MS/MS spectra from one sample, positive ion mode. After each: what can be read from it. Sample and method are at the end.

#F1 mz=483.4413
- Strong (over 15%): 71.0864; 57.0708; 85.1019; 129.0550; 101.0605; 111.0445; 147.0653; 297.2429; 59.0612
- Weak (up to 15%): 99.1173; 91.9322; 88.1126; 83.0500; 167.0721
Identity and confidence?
Ion C30H59O4+, likely [M+H]+ of C30H58O4; structure open. Class: Fatty Acyls. Confidence 0.98. RT 16.9 min.
Peaks:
297.2429 C18H33O3+ (C12H26O lost)
147.0653 C6H11O4+
129.0550 C6H9O3+
111.0445 C6H7O2+
101.0605 C5H9O2+
99.1173 C7H15+
85.1019 C6H13+
83.0500 C5H7O+
71.0864 C5H11+
57.0708 C4H9+
Possible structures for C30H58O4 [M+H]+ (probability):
0.24 bis(10-methylundecyl) hexanedioate, CC(C)CCCCCCCCCOC(=O)CCCCC(=O)OCCCCCCCCCC(C)C
0.09 didodecyl hexanedioate, CCCCCCCCCCCCOC(=O)CCCCC(=O)OCCCCCCCCCCCC
0.05 bis(2-ethyldecyl) hexanedioate, CCCCCCCCC(CC)COC(=O)CCCCC(=O)OCC(CC)CCCCCCCC
0.04 bis(2-butyloctyl) hexanedioate, CCCCCCC(CCCC)COC(=O)CCCCC(=O)OCC(CCCC)CCCCCC
0.58 not listed

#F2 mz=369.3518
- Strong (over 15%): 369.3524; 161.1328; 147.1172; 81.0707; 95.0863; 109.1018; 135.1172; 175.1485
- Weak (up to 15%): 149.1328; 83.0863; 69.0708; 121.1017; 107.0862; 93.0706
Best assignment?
Ion formula C27H45+; adduct and structure open. Class: Steroids and steroid derivatives. May be an in-source fragment. Confidence 1.00. RT 16.9 min.
Peaks:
369.3524 C27H45+ precursor
175.1485 C13H19+ (C14H26 lost)
161.1328 C12H17+
149.1328 C11H17+
147.1172 C11H15+
135.1172 C10H15+
121.1017 C9H13+
109.1018 C8H13+
107.0862 C8H11+
95.0863 C7H11+
93.0706 C7H9+
83.0863 C6H11+
81.0707 C6H9+
69.0708 C5H9+

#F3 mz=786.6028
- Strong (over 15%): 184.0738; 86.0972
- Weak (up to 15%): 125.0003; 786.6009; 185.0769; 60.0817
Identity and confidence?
Level 3: PC 36:2 | C44H84NO8P | [M+H]+. RT 16.9 min.
Peaks:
786.6009 C44H85NO8P+ precursor
125.0003 C2H6O4P+
86.0972 C5H12N+

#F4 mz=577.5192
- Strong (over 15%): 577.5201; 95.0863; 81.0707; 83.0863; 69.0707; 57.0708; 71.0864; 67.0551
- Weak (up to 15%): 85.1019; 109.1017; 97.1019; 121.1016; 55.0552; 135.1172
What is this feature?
Ion formula C37H69O4+; adduct and structure open. Class: Glycerolipids. Confidence 1.00. RT 16.9 min.
Peaks:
577.5201 C37H69O4+ precursor
135.1172 C10H15+
121.1016 C9H13+
109.1017 C8H13+
97.1019 C7H13+
95.0863 C7H11+
85.1019 C6H13+
83.0863 C6H11+
81.0707 C6H9+
71.0864 C5H11+
69.0707 C5H9+
67.0551 C5H7+
57.0708 C4H9+
55.0552 C4H7+

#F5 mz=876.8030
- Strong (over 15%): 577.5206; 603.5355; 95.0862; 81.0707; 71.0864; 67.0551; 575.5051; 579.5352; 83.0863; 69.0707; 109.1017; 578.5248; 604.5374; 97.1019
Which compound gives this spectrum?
Level 3: TG 52:2 | C55H102O6 | [M+NH4]+. Sum composition; the individual chains are not resolved. RT 16.9 min.
Peaks:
603.5355 C39H71O4+
579.5352 C37H71O4+
577.5206 C37H69O4+
575.5051 C37H67O4+
109.1017 C8H13+
97.1019 C7H13+
95.0862 C7H11+
83.0863 C6H11+
81.0707 C6H9+
71.0864 C5H11+
69.0707 C5H9+
67.0551 C5H7+

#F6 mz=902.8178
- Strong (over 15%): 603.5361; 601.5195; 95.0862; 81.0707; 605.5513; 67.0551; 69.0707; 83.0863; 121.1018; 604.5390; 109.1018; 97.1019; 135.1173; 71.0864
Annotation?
Level 3: TG 54:3 | C57H104O6 | [M+NH4]+. RT 17.0 min.
Peaks:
605.5513 C39H73O4+
603.5361 C39H71O4+
601.5195 C39H69O4+
135.1173 C10H15+
121.1018 C9H13+
109.1018 C8H13+
97.1019 C7H13+
95.0862 C7H11+
83.0863 C6H11+
81.0707 C6H9+
71.0864 C5H11+
69.0707 C5H9+
67.0551 C5H7+

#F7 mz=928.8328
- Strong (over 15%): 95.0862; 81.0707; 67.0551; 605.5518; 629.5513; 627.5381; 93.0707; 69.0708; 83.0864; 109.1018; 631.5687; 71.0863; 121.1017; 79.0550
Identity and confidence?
[M+NH4]+ of TG 56:4, C59H106O6 (rule-based lipid annotation). RT 17.0 min.
Peaks:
631.5687 C41H75O4+
629.5513 C41H73O4+
627.5381 C41H71O4+
605.5518 C39H73O4+
121.1017 C9H13+
109.1018 C8H13+
95.0862 C7H11+
93.0707 C7H9+
83.0864 C6H11+
81.0707 C6H9+
79.0550 C6H7+
71.0863 C5H11+
69.0708 C5H9+
67.0551 C5H7+

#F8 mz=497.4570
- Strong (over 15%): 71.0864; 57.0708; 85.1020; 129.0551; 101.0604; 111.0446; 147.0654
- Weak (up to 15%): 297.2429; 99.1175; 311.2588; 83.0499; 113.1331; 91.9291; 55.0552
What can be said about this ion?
Ion formula C31H61O4+; adduct and structure open. Class: Fatty Acyls. Confidence 0.99. RT 17.0 min.
Peaks:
311.2588 C19H35O3+ (C12H26O lost)
297.2429 C18H33O3+
147.0654 C6H11O4+
129.0551 C6H9O3+
113.1331 C8H17+
111.0446 C6H7O2+
101.0604 C5H9O2+
99.1175 C7H15+
85.1020 C6H13+
83.0499 C5H7O+
71.0864 C5H11+
57.0708 C4H9+
55.0552 C4H7+

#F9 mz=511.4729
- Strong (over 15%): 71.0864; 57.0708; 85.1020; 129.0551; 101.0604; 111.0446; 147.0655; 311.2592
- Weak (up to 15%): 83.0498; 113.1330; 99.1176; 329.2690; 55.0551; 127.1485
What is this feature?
Ion formula C32H63O4+; adduct and structure open. Class: Fatty Acyls. Confidence 0.98. RT 17.0 min.
Peaks:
329.2690 C19H37O4+ (C13H26 lost)
311.2592 C19H35O3+
147.0655 C6H11O4+
129.0551 C6H9O3+
113.1330 C8H17+
111.0446 C6H7O2+
101.0604 C5H9O2+
99.1176 C7H15+
85.1020 C6H13+
83.0498 C5H7O+
71.0864 C5H11+
57.0708 C4H9+
55.0551 C4H7+

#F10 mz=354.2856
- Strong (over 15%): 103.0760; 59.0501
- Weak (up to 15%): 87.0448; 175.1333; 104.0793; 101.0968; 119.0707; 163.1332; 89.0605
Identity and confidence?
Ion C17H40NO6+, likely [M+NH4]+ of C17H36O6; structure open. Class: Organooxygen compounds. Confidence 0.95. RT 17.0 min.
Peaks:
175.1333 C9H19O3+ (C8H21NO3 lost)
103.0760 C5H11O2+
87.0448 C4H7O2+
59.0501 C3H7O+
Possible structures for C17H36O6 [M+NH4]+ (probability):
0.42 CCCCOCCOCCOCOCCOCCOCCCC
0.58 not listed

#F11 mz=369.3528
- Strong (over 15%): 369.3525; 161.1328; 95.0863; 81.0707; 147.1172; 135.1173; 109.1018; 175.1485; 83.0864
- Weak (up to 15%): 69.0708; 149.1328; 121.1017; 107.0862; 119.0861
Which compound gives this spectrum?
Ion formula C27H45+; adduct and structure open. Class: Steroids and steroid derivatives. May be an in-source fragment. Confidence 1.00. RT 17.0 min.
Peaks:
369.3525 C27H45+ precursor
175.1485 C13H19+ (C14H26 lost)
161.1328 C12H17+
149.1328 C11H17+
147.1172 C11H15+
135.1173 C10H15+
121.1017 C9H13+
119.0861 C9H11+
109.1018 C8H13+
107.0862 C8H11+
95.0863 C7H11+
83.0864 C6H11+
81.0707 C6H9+
69.0708 C5H9+

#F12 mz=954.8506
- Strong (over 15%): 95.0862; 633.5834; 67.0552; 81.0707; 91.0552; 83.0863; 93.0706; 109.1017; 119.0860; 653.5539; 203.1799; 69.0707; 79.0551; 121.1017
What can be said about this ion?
Ion formula C61H112NO6+; adduct and structure open. Class: Glycerolipids. Confidence 0.99. RT 17.0 min.
Peaks:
653.5539 C43H73O4+
633.5834 C41H77O4+
203.1799 C15H23+
121.1017 C9H13+
119.0860 C9H11+
109.1017 C8H13+
95.0862 C7H11+
93.0706 C7H9+
91.0552 C7H7+
83.0863 C6H11+
81.0707 C6H9+
79.0551 C6H7+
69.0707 C5H9+
67.0552 C5H7+

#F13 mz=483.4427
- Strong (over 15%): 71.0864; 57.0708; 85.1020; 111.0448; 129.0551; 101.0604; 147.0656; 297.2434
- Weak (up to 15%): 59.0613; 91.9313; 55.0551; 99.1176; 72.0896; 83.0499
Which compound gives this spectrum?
Ion C30H59O4+, likely [M+H]+ of C30H58O4; structure open. Class: Fatty Acyls. Confidence 0.98. RT 17.0 min.
Peaks:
297.2434 C18H33O3+ (C12H26O lost)
147.0656 C6H11O4+
129.0551 C6H9O3+
111.0448 C6H7O2+
101.0604 C5H9O2+
99.1176 C7H15+
85.1020 C6H13+
83.0499 C5H7O+
71.0864 C5H11+
57.0708 C4H9+
55.0551 C4H7+
Possible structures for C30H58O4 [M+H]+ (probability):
0.24 bis(10-methylundecyl) hexanedioate, CC(C)CCCCCCCCCOC(=O)CCCCC(=O)OCCCCCCCCCC(C)C
0.09 didodecyl hexanedioate, CCCCCCCCCCCCOC(=O)CCCCC(=O)OCCCCCCCCCCCC
0.05 bis(2-ethyldecyl) hexanedioate, CCCCCCCCC(CC)COC(=O)CCCCC(=O)OCC(CC)CCCCCCCC
0.04 bis(2-butyloctyl) hexanedioate, CCCCCCC(CCCC)COC(=O)CCCCC(=O)OCC(CCCC)CCCCCC
0.58 not listed

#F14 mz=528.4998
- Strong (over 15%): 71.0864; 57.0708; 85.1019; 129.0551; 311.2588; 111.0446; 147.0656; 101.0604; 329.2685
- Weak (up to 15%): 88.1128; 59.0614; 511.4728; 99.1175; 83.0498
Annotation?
Ion formula C32H66NO4+; adduct and structure open. Class: Fatty Acyls. Confidence 0.95. RT 17.0 min.
Peaks:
511.4728 C32H63O4+ (NH3 lost)
329.2685 C19H37O4+ (C13H29N lost)
147.0656 C6H11O4+
129.0551 C6H9O3+
111.0446 C6H7O2+
101.0604 C5H9O2+
99.1175 C7H15+
85.1019 C6H13+
83.0498 C5H7O+
71.0864 C5H11+
57.0708 C4H9+

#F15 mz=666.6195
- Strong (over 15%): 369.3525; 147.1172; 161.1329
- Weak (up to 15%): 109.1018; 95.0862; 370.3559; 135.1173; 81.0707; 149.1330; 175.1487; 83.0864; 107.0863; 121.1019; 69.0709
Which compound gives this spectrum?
Fragments are those of a cholesteryl ester. Mass fits CE 18:2, C45H76O2, as [M+NH4]+. RT 17.1 min.
Peaks:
369.3525 C27H45+
175.1487 C13H19+
161.1329 C12H17+
149.1330 C11H17+
147.1172 C11H15+
135.1173 C10H15+
121.1019 C9H13+
109.1018 C8H13+
107.0863 C8H11+
95.0862 C7H11+
83.0864 C6H11+
81.0707 C6H9+
69.0709 C5H9+

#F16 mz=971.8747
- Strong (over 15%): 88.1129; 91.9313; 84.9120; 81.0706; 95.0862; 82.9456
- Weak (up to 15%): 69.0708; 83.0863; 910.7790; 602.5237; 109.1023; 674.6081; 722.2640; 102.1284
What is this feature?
Ion formula C61H115N2O6+; adduct and structure open. This ion alone may not settle the call. Confidence 0.96. RT 17.1 min.
Peaks:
674.6081 C43H80NO4+
109.1023 C8H13+
102.1284 C6H16N+
95.0862 C7H11+
88.1129 C5H14N+
83.0863 C6H11+
81.0706 C6H9+
69.0708 C5H9+

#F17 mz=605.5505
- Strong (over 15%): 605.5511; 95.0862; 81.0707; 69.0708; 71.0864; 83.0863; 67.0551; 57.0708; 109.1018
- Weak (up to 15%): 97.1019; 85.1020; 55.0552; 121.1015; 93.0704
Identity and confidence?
Ion C39H73O4+, likely [M+H-H2O]+ of C39H74O5; structure open. Class: Glycerolipids. Confidence 0.96. RT 17.1 min.
Peaks:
605.5511 C39H73O4+ precursor
121.1015 C9H13+
109.1018 C8H13+
97.1019 C7H13+
95.0862 C7H11+
93.0704 C7H9+
85.1020 C6H13+
83.0863 C6H11+
81.0707 C6H9+
71.0864 C5H11+
69.0708 C5H9+
67.0551 C5H7+
57.0708 C4H9+
55.0552 C4H7+

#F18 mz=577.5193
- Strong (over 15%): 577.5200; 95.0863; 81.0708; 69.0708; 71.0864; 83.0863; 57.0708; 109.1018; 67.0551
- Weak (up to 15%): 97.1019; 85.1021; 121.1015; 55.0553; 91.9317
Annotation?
Ion formula C37H69O4+; adduct and structure open. Class: Glycerolipids. Confidence 1.00. RT 17.1 min.
Peaks:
577.5200 C37H69O4+ precursor
121.1015 C9H13+
109.1018 C8H13+
97.1019 C7H13+
95.0863 C7H11+
85.1021 C6H13+
83.0863 C6H11+
81.0708 C6H9+
71.0864 C5H11+
69.0708 C5H9+
67.0551 C5H7+
57.0708 C4H9+
55.0553 C4H7+

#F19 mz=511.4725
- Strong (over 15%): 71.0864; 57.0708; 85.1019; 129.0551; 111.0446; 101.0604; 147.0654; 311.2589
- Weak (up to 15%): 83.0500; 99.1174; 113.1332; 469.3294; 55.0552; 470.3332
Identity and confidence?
Ion formula C32H63O4+; adduct and structure open. Class: Fatty Acyls. Confidence 0.99. RT 17.1 min.
Peaks:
311.2589 C19H35O3+
147.0654 C6H11O4+
129.0551 C6H9O3+
113.1332 C8H17+
111.0446 C6H7O2+
101.0604 C5H9O2+
99.1174 C7H15+
85.1019 C6H13+
83.0500 C5H7O+
71.0864 C5H11+
57.0708 C4H9+
55.0552 C4H7+

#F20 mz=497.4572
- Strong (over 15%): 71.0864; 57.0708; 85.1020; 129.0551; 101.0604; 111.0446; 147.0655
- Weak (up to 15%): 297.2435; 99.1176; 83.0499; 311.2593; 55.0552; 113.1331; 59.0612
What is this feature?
Ion formula C31H61O4+; adduct and structure open. Class: Fatty Acyls. Confidence 0.98. RT 17.1 min.
Peaks:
311.2593 C19H35O3+ (C12H26O lost)
297.2435 C18H33O3+
147.0655 C6H11O4+
129.0551 C6H9O3+
113.1331 C8H17+
111.0446 C6H7O2+
101.0604 C5H9O2+
99.1176 C7H15+
85.1020 C6H13+
83.0499 C5H7O+
71.0864 C5H11+
57.0708 C4H9+
55.0552 C4H7+

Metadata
Sample origin: Homo sapiens
MS platform: Q-Exactive
Preparation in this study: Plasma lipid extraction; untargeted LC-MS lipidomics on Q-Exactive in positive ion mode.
Clinical group: early-stage lung cancer
Material: plasma
Method: positive mode LC-MS, Q-Exactive
Data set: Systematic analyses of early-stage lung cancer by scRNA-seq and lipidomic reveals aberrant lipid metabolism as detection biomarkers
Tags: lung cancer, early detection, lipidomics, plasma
